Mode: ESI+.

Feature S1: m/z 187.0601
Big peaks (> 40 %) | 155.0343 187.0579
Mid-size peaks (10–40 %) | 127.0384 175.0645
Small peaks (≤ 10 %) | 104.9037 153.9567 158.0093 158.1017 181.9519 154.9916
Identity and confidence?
Ion C8H11O5+, likely [M+H]+ of C8H10O5; structure open. (p = 0.92). RT 1.7 min.
Fragment ions: 127.0384 = C6H7O3+ (C2H4O2 lost); 155.0343 = C7H7O4+ (CH4O lost); 187.0579 = C8H11O5+ (precursor)

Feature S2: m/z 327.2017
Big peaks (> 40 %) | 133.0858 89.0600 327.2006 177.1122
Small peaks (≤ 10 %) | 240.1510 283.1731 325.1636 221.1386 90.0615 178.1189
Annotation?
Composition C14H31O8+; not identified further. Likely class: Organooxygen compounds. (p = 1.00). RT 2.1 min.
Fragment ions: 89.0600 = C4H9O2+; 133.0858 = C6H13O3+; 177.1122 = C8H17O4+; 221.1386 = C10H21O5+; 283.1731 = C12H27O7+ (C2H4O lost); 327.2006 = C14H31O8+ (precursor)

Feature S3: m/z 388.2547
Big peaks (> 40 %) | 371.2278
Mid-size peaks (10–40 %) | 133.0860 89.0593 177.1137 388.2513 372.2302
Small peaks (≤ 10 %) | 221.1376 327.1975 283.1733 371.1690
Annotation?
Composition C16H38NO9+; not identified further. Likely class: Organooxygen compounds. (p = 0.99). RT 2.3 min.
Fragment ions: 89.0593 = C4H9O2+; 133.0860 = C6H13O3+; 177.1137 = C11H15NO+•; 371.2278 = C16H35O9+ (NH3 lost); 388.2513 = C16H38NO9+ (precursor)

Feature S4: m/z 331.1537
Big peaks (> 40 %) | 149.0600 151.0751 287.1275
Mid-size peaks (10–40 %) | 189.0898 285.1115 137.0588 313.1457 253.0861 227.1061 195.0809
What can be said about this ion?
Composition C19H23O5+; not identified further. (p = 1.00). RT 2.7 min.
Fragment ions: 137.0588 = C8H9O2+; 149.0600 = C9H9O2+; 151.0751 = C9H11O2+; 189.0898 = C12H13O2+; 195.0809 = C14H11O+; 227.1061 = C15H15O2+; 253.0861 = C16H13O3+ (C3H10O2 lost); 285.1115 = C17H17O4+ (C2H6O lost); 287.1275 = C17H19O4+ (C2H4O lost); 313.1457 = C19H21O4+ (H2O lost)

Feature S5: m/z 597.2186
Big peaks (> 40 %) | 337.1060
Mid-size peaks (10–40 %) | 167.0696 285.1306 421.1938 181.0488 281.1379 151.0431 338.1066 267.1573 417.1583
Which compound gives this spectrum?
Formula C32H31F3N2O6 ([M+H]+), rings plus double bonds: 17. No structure assigned. RT 2.8 min.
Fragment ions: 167.0696 = C9H11O3+; 181.0488 = C9H9O4+; 417.1583 = C26H20F3N2+

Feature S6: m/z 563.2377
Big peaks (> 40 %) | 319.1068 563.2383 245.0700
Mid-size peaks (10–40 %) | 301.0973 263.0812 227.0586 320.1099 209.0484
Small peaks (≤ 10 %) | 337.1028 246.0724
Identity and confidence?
Formula C32H32F2N2O5 ([M+H]+), rings plus double bonds: 17. No structure assigned. RT 2.9 min.
Fragment ions: 245.0700 = C16H9N2O+; 563.2383 = C32H33F2N2O5+ (precursor)

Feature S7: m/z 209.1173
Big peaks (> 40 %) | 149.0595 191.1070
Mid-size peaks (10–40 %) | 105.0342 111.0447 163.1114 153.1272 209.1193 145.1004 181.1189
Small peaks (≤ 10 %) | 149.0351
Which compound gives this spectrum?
Composition C12H17O3+; not identified further. (p = 1.00). RT 3.2 min.
Fragment ions: 105.0342 = C7H5O+; 111.0447 = C6H7O2+ (C6H10O lost); 145.1004 = C11H13+ (CH2O2 + H2O lost); 149.0595 = C9H9O2+ (C3H8O lost); 153.1272 = C10H17O+ (C2O2 lost); 163.1114 = C11H15O+ (CH2O2 lost); 191.1070 = C12H15O2+ (H2O lost); 209.1193 = C12H17O3+ (precursor)

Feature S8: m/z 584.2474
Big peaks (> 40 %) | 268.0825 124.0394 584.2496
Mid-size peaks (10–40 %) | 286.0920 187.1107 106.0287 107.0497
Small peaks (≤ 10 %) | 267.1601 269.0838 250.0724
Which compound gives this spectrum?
Ion C31H38NO10+, likely [M+H]+ of C31H37NO10; structure open. (p = 0.92). RT 3.3 min.
Fragment ions: 106.0287 = C6H4NO+; 107.0497 = C7H7O+; 124.0394 = C6H6NO2+; 187.1107 = C13H15O+; 250.0724 = C12H12NO5+; 267.1601 = C15H23O4+; 268.0825 = C12H14NO6+; 286.0920 = C12H16NO7+; 584.2496 = C31H38NO10+ (precursor)
Candidates for C31H37NO10 [M+H]+, with the chance of each: O=C(OCC1OC(OC(CCc2ccc(O)cc2)CC(O)CCc2ccc(O)cc2)C(O)C(O)C1O)c1cccnc1 (in silico), p=20%; not listed, p=80%

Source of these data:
Organism: Homo sapiens
MS platform: maXis
Material: feces
Project: Danone fermentation study
MassIVE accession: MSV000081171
